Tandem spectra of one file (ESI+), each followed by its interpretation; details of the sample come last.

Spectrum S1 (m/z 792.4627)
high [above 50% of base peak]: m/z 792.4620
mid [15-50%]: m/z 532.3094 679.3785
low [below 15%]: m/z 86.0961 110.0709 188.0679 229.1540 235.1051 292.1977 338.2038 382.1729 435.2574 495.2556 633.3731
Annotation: Ion C40H63N7NaO8+, likely [M+Na]+ of C40H63N7O8; structure open. Likely class: Polypeptides. Observed at 201 s.
Fragment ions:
m/z 86.0961 C5H12N+
m/z 229.1540 C11H21N2O3+
m/z 235.1051 C10H16N2NaO3+
m/z 792.4620 C40H63N7NaO8+ precursor

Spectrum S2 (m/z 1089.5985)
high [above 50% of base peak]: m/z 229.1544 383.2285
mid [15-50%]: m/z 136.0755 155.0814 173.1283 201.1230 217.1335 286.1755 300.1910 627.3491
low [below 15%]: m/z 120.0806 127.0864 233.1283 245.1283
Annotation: Ion C55H81N10O13+, likely [M+H]+ of C55H80N10O13; structure open. Observed at 202 s.
Fragment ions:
m/z 120.0806 C8H10N+
m/z 127.0864 C6H11N2O+
m/z 136.0755 C8H10NO+
m/z 155.0814 C7H11N2O2+
m/z 173.1283 C8H17N2O2+
m/z 201.1230 C9H17N2O3+
m/z 217.1335 C13H17N2O+
m/z 229.1544 C11H21N2O3+
m/z 233.1283 C13H17N2O2+
m/z 245.1283 C14H17N2O2+
Ranked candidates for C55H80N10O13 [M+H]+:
CCC(C)C(NC(=O)C1CCCN1C(=O)CNC(=O)C1CCCN1C(=O)C(Cc1ccccc1)NC(=O)C1CCCN1C(=O)C(Cc1ccc(O)cc1)NC(=O)C(NC(=O)C(CC(C)C)NC(=O)C(N)CO)C(C)C)C(=O)O 0.49
other 0.51

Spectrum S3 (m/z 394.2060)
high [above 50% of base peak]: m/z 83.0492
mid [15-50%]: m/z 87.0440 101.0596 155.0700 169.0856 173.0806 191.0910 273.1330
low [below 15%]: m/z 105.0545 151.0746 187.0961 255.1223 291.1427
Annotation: Ion C17H32NO9+, likely [M+NH4]+ of C17H28O9; structure open. Likely class: Carboxylic acids and derivatives. Observed at 206 s.
Fragment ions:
m/z 83.0492 C5H7O+
m/z 87.0440 C4H7O2+
m/z 101.0596 C5H9O2+
m/z 105.0545 C4H9O3+
m/z 151.0746 C9H11O2+
m/z 155.0700 C8H11O3+
m/z 169.0856 C9H13O3+
m/z 173.0806 C8H13O4+
m/z 187.0961 C9H15O4+
m/z 191.0910 C8H15O5+
m/z 273.1330 C13H21O6+
Ranked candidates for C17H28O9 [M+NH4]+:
CCC(O)CC(=O)OC(C)CC(=O)OC(C)CC(=O)OC(C)CC(=O)O (in silico) 0.09
COC(=O)CC(C)OC(=O)CC(C)OC(=O)CC(C)OC(=O)CC(C)O (in silico) 0.03
other 0.88

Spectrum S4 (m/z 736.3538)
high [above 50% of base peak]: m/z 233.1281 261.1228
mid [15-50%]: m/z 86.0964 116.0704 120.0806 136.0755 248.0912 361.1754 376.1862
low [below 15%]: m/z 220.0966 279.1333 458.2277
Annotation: Ion C38H50N5O10+, likely [M+H]+ of C38H49N5O10; structure open. Likely class: Carboxylic acids and derivatives. Observed at 208 s.
Fragment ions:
m/z 86.0964 C5H12N+
m/z 116.0704 C5H10NO2+
m/z 120.0806 C8H10N+
m/z 136.0755 C8H10NO+
m/z 220.0966 C12H14NO3+
m/z 233.1281 C13H17N2O2+
m/z 248.0912 C13H14NO4+
m/z 261.1228 C14H17N2O3+
m/z 279.1333 C14H19N2O4+
m/z 361.1754 C19H25N2O5+
m/z 376.1862 C19H26N3O5+
m/z 458.2277 C24H32N3O6+

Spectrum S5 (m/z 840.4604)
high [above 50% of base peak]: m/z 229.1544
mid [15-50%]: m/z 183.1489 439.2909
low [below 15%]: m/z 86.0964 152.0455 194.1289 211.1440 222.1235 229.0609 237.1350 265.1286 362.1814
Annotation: Not annotated. Observed at 218 s.

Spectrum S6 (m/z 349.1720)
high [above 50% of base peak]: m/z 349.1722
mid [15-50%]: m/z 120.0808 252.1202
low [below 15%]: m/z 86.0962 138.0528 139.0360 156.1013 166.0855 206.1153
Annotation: Ion C16H26N2NaO5+, likely [M+Na]+ of C16H26N2O5; structure open. Likely class: Carboxylic acids and derivatives. Another ion of the same compound would help confirm this. Observed at 221 s.
Fragment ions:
m/z 86.0962 C5H12N+
m/z 120.0808 C8H10N+
m/z 138.0528 C5H9NNaO2+
m/z 139.0360 C5H8NaO3+
m/z 156.1013 C8H14NO2+
m/z 166.0855 C9H12NO2+
m/z 206.1153 C10H17NNaO2+
m/z 252.1202 C11H19NNaO4+ loss of C5H7NO
m/z 349.1722 C16H26N2NaO5+ precursor

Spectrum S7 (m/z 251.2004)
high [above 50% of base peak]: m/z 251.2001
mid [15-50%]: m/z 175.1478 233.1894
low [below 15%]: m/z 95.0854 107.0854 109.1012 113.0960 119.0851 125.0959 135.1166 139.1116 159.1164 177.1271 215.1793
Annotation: Ion C16H27O2+, likely [M+H]+ of C16H26O2; structure open. Observed at 227 s.
Fragment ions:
m/z 95.0854 C7H11+
m/z 107.0854 C8H11+
m/z 109.1012 C8H13+
m/z 113.0960 C7H13O+
m/z 119.0851 C9H11+
m/z 125.0959 C8H13O+
m/z 135.1166 C10H15+
m/z 139.1116 C9H15O+
m/z 175.1478 C13H19+ loss of C3H8O2
m/z 177.1271 C12H17O+ loss of C4H10O
m/z 215.1793 C16H23+ loss of 2 H2O
m/z 233.1894 C16H25O+ loss of H2O
m/z 251.2001 C16H27O2+ precursor

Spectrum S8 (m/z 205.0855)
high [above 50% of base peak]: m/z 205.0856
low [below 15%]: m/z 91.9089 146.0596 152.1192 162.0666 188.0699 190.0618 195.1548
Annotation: No confident match or formula. Observed at 228 s.

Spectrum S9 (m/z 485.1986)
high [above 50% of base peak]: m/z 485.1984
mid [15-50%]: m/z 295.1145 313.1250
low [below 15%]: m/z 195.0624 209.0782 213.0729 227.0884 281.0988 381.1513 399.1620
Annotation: Ion C21H34NaO11+, likely [M+Na]+ of C21H34O11; structure open. Likely class: Carboxylic acids and derivatives. Observed at 231 s.
Fragment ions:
m/z 195.0624 C8H12NaO4+
m/z 209.0782 C9H14NaO4+
m/z 213.0729 C8H14NaO5+
m/z 227.0884 C9H16NaO5+
m/z 281.0988 C12H18NaO6+
m/z 295.1145 C13H20NaO6+
m/z 313.1250 C13H22NaO7+
m/z 381.1513 C17H26NaO8+
m/z 399.1620 C17H28NaO9+ loss of C4H6O2
m/z 485.1984 C21H34NaO11+ precursor
Ranked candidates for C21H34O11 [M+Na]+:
COC(=O)CC(C)OC(=O)CC(C)OC(=O)CC(C)OC(=O)CC(C)OC(=O)CC(C)O (in silico) 0.20
other 0.80

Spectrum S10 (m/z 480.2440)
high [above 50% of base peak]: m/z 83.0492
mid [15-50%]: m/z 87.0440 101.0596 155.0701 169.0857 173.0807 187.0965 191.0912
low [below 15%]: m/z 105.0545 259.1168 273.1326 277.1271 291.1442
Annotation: Ion C21H38NO11+, likely [M+NH4]+ of C21H34O11; structure open. Likely class: Carboxylic acids and derivatives. Observed at 231 s.
Fragment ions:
m/z 83.0492 C5H7O+
m/z 87.0440 C4H7O2+
m/z 101.0596 C5H9O2+
m/z 105.0545 C4H9O3+
m/z 155.0701 C8H11O3+
m/z 169.0857 C9H13O3+
m/z 173.0807 C8H13O4+
m/z 187.0965 C9H15O4+
m/z 191.0912 C8H15O5+
m/z 259.1168 C12H19O6+
m/z 273.1326 C13H21O6+
m/z 277.1271 C12H21O7+
m/z 291.1442 C13H23O7+

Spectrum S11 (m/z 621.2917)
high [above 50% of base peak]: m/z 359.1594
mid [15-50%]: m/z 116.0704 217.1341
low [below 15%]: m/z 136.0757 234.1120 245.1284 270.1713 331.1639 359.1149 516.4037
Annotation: Ion C33H41N4O8+, likely [M+H]+ of C33H40N4O8; structure open. Likely class: Carboxylic acids and derivatives. Observed at 231 s.
Fragment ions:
m/z 116.0704 C5H10NO2+
m/z 136.0757 C8H10NO+
m/z 217.1341 C13H17N2O+
m/z 234.1120 C13H16NO3+
m/z 245.1284 C14H17N2O2+
m/z 331.1639 C18H23N2O4+
m/z 359.1594 C19H23N2O5+

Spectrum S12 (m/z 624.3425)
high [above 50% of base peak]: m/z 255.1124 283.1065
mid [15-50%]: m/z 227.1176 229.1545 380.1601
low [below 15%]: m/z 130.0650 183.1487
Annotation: No confident match or formula. Observed at 232 s.

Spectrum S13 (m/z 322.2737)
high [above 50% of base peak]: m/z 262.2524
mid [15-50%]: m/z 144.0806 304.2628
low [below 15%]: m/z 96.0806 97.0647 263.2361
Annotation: Ion formula C20H36NO2+; adduct and structure open. Observed at 235 s.
Fragment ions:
m/z 96.0806 C6H10N+
m/z 97.0647 C6H9O+
m/z 144.0806 C10H10N+
m/z 262.2524 C18H32N+ loss of C2H4O2
m/z 304.2628 C20H34NO+ loss of H2O

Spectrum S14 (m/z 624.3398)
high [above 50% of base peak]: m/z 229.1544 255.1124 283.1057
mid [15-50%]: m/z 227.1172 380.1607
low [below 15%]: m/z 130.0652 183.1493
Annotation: Not annotated. Observed at 235 s.

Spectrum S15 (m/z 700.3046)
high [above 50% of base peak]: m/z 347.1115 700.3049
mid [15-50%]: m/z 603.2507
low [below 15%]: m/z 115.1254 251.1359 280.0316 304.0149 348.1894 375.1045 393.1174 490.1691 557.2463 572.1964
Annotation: Unknown. Observed at 236 s.

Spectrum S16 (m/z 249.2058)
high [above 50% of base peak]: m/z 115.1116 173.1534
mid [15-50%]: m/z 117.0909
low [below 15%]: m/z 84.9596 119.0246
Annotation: Ion C13H29O4+, likely [M+H]+ of C13H28O4; structure open. Likely class: Organooxygen compounds. Observed at 237 s.
Fragment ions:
m/z 115.1116 C7H15O+
m/z 117.0909 C6H13O2+
m/z 173.1534 C10H21O2+ loss of C3H8O2
Ranked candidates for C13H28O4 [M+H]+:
Tri(propylene glycol) butyl ether, CCCCOCC(C)OCC(C)OCC(C)O 0.30
2-[2-(2-butoxypropoxy)propoxy]propan-1-ol, CCCCOC(C)COC(C)COC(C)CO 0.08
1-[1-(2-butoxypropoxy)propan-2-yloxy]propan-2-ol, CCCCOC(C)COCC(C)OCC(C)O 0.04
other 0.58

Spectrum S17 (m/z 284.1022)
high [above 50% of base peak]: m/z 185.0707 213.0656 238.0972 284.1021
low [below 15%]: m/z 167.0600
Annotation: Ion C15H14N3O3+, likely [M+H]+ of C15H13N3O3; structure open. Observed at 237 s.
Fragment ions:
m/z 167.0600 C11H7N2+
m/z 185.0707 C11H9N2O+ loss of C4H5NO2
m/z 213.0656 C12H9N2O2+ loss of C3H5NO
m/z 238.0972 C14H12N3O+ loss of CH2O2
m/z 284.1021 C15H14N3O3+ precursor
Ranked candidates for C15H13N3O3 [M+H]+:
2-(9H-pyrido[3,4-b]indole-3-carbonylamino)propanoic acid, CC(NC(=O)c1cc2c(cn1)[nH]c1ccccc12)C(=O)O 0.29
CC(NC(=O)c1nccc2c1[nH]c1ccccc12)C(=O)O (in silico) 0.15
other 0.56

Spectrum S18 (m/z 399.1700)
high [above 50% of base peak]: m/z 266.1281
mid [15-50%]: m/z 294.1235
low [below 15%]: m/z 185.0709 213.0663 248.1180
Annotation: No confident match or formula. Observed at 237 s.

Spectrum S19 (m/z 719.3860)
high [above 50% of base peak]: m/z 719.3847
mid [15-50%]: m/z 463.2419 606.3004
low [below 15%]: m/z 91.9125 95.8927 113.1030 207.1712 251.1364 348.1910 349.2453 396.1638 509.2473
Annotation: No confident match or formula. Observed at 239 s.

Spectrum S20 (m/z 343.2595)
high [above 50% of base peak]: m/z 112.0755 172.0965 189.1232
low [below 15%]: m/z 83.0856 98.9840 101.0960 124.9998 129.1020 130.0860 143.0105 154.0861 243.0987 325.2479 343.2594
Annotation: Ion C18H35N2O4+, likely [M+H]+ of C18H34N2O4; structure open. Observed at 242 s.
Fragment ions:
m/z 101.0960 C6H13O+
m/z 112.0755 C6H10NO+
m/z 129.1020 C6H13N2O+
m/z 130.0860 C6H12NO2+
m/z 154.0861 C8H12NO2+
m/z 172.0965 C8H14NO3+
m/z 189.1232 C8H17N2O3+
m/z 325.2479 C18H33N2O3+ loss of H2O
m/z 343.2594 C18H35N2O4+ precursor
Ranked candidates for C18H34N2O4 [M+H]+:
CCCCCCCCCC(=O)NCCCCC(NC(C)=O)C(=O)O (in silico) 0.12
CCCCCCCCCC(=O)NC(CCCCNC(C)=O)C(=O)O (in silico) 0.09
other 0.79

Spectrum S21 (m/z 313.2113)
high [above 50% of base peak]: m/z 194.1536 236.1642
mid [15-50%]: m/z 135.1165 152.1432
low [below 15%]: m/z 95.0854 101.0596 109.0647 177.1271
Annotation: Ion formula C16H29N2O4+; adduct and structure open. Another ion of the same compound would help confirm this. Observed at 243 s.
Fragment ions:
m/z 95.0854 C7H11+
m/z 101.0596 C5H9O2+
m/z 109.0647 C7H9O+
m/z 135.1165 C10H15+
m/z 152.1432 C10H18N+
m/z 177.1271 C12H17O+
m/z 194.1536 C12H20NO+
m/z 236.1642 C14H22NO2+ loss of C2H7NO2

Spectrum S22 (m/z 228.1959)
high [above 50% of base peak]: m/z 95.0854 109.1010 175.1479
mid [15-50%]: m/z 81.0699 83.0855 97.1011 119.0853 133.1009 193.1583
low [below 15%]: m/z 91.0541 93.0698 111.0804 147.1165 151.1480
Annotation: Ion formula C13H26NO2+; adduct and structure open. Likely class: Fatty Acyls. Observed at 244 s.
Fragment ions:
m/z 81.0699 C6H9+
m/z 83.0855 C6H11+
m/z 91.0541 C7H7+
m/z 93.0698 C7H9+
m/z 95.0854 C7H11+
m/z 97.1011 C7H13+
m/z 109.1010 C8H13+
m/z 111.0804 C7H11O+
m/z 119.0853 C9H11+
m/z 133.1009 C10H13+ loss of C3H13NO2
m/z 147.1165 C11H15+ loss of C2H11NO2
m/z 151.1480 C11H19+ loss of C2H7NO2
m/z 175.1479 C13H19+ loss of 2 H2O + NH3
m/z 193.1583 C13H21O+ loss of H2O + NH3

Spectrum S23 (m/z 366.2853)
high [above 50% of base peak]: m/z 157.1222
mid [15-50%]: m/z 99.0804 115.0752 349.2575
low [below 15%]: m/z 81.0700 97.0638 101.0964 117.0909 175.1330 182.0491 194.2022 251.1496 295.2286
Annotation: Ion C18H40NO6+, likely [M+NH4]+ of C18H36O6; structure open. Observed at 245 s.
Fragment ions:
m/z 81.0700 C6H9+
m/z 97.0638 C6H9O+
m/z 99.0804 C6H11O+
m/z 101.0964 C6H13O+
m/z 115.0752 C6H11O2+
m/z 117.0909 C6H13O2+
m/z 157.1222 C9H17O2+
m/z 175.1330 C9H19O3+
m/z 251.1496 C11H23O6+
m/z 349.2575 C18H37O6+ loss of NH3
Ranked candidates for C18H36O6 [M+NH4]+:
C=CCOCC(C)OCC(C)OCC(C)OCC(C)OCC(C)O 0.17
CC1COC(C)COC(C)COC(C)COC(C)COC(C)CO1 0.11
1,5,9,13,17,21-hexaoxacyclotetracosane, C1COCCCOCCCOCCCOCCCOCCCOC1 0.07
C=CCOC(C)COC(C)COC(C)COC(C)COC(C)CO 0.04
other 0.61

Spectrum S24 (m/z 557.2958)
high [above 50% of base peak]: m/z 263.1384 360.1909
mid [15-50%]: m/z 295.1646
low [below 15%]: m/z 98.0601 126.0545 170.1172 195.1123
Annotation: Ion C29H41N4O7+, likely [M+H]+ of C29H40N4O7; structure open. Observed at 245 s.
Fragment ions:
m/z 126.0545 C6H8NO2+
m/z 170.1172 C9H16NO2+
m/z 195.1123 C10H15N2O2+
m/z 263.1384 C14H19N2O3+
m/z 295.1646 C15H23N2O4+
m/z 360.1909 C19H26N3O4+

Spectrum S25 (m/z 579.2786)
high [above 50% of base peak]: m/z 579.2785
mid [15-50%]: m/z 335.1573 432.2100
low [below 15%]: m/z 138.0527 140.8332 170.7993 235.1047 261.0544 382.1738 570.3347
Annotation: Ion C29H40N4NaO7+, likely [M+Na]+ of C29H40N4O7; structure open. Another ion of the same compound would help confirm this. Observed at 246 s.
Fragment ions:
m/z 138.0527 C5H9NNaO2+
m/z 261.0544 C17H9O3+
m/z 579.2785 C29H40N4NaO7+ precursor

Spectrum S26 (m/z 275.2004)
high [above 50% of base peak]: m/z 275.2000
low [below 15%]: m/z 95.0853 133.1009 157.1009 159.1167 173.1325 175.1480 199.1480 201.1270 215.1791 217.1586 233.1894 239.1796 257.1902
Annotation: Ion formula C18H27O2+; adduct and structure open. Observed at 246 s.
Fragment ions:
m/z 95.0853 C7H11+
m/z 133.1009 C10H13+
m/z 157.1009 C12H13+
m/z 159.1167 C12H15+
m/z 173.1325 C13H17+
m/z 175.1480 C13H19+
m/z 199.1480 C15H19+ loss of C3H8O2
m/z 201.1270 C14H17O+ loss of C4H10O
m/z 215.1791 C16H23+ loss of C2H4O2
m/z 217.1586 C15H21O+ loss of C3H6O
m/z 233.1894 C16H25O+ loss of C2H2O
m/z 239.1796 C18H23+ loss of 2 H2O
m/z 257.1902 C18H25O+ loss of H2O
m/z 275.2000 C18H27O2+ precursor

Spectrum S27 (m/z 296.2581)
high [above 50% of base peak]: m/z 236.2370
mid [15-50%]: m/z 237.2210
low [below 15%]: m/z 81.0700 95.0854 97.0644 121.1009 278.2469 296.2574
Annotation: Ion formula C18H34NO2+; adduct and structure open. Observed at 246 s.
Fragment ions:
m/z 81.0700 C6H9+
m/z 95.0854 C7H11+
m/z 236.2370 C16H30N+ loss of C2H4O2
m/z 237.2210 C16H29O+ loss of C2H5NO
m/z 278.2469 C18H32NO+ loss of H2O
m/z 296.2574 C18H34NO2+ precursor

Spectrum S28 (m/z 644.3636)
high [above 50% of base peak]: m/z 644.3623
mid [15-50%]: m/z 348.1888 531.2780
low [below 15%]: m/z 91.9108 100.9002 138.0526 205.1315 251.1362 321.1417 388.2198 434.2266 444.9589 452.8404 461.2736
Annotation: Ion C31H51N5NaO8+, likely [M+Na]+ of C31H51N5O8; structure open. Observed at 247 s.
Fragment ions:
m/z 138.0526 C5H9NNaO2+
m/z 205.1315 C10H18N2NaO+
m/z 251.1362 C11H20N2NaO3+
m/z 644.3623 C31H51N5NaO8+ precursor

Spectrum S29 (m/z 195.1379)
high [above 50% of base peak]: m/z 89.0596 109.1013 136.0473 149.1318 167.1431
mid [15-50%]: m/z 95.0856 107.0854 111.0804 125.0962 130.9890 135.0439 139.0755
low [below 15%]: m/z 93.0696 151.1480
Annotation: Ion formula C12H19O2+; adduct and structure open. Observed at 249 s.
Fragment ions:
m/z 93.0696 C7H9+
m/z 95.0856 C7H11+
m/z 107.0854 C8H11+ loss of C4H8O2
m/z 109.1013 C8H13+ loss of C4H6O2
m/z 111.0804 C7H11O+ loss of C5H8O
m/z 125.0962 C8H13O+ loss of C4H6O
m/z 139.0755 C8H11O2+ loss of C4H8
m/z 149.1318 C11H17+ loss of CH2O2
m/z 151.1480 C11H19+ loss of CO2
m/z 167.1431 C11H19O+ loss of CO

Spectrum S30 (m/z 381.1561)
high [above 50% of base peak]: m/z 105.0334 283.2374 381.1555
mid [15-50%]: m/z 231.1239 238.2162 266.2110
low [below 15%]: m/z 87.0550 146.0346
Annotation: Not annotated. Observed at 250 s.

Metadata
Source: Bacillus cereus
Acquired on: Q Exactive
Preparation in this study: Solid LB culture, 48 h; LC-MS/MS on a Q Exactive.
Time: 48 h
Genotype: cesD mutant
Strain: AH187
Medium: LB agar
Dataset: Baccereus
